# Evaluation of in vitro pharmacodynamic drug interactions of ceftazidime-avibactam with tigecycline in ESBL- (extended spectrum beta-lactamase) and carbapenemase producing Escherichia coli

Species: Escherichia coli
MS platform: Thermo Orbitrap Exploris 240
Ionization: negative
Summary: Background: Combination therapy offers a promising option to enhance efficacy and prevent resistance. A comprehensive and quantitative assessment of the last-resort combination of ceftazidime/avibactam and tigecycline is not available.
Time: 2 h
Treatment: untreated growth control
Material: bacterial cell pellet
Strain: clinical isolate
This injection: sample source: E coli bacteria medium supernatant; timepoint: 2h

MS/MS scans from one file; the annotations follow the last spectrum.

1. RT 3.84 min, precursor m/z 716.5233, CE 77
78.959 [18](O3P-)  140.013 [6](C2H7NO4P-)  196.039 [4]  253.219 [5]  255.233 [37](C16H31O2-)  281.249 [100](C18H33O2-)  281.289 [3]
2. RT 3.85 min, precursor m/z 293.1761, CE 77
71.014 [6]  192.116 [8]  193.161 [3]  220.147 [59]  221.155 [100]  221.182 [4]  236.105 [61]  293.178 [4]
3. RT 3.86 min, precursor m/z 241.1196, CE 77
75.045 [20](C3H7O2-)  82.030 [22](C4H4NO-)  197.130 [100](C10H17N2O2-)  241.120 [39](C11H17N2O4- (precursor))

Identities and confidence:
1 (716.5233): phosphatidylethanolamine; PE 16:0_18:1; C39H76NO8P; [M-H]-. Double-bond positions are not determined.
2 (293.1761): No annotation.
3 (241.1196): Likely formula C11H18N2O4 ([M-H]-, ion C11H17N2O4-). (p = 0.95).
Candidates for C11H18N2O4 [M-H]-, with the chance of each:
  Pyroglutamylleucine, CC(C)CC(NC(=O)C1CCC(=O)N1)C(=O)O, p=20%
  other, p=80%
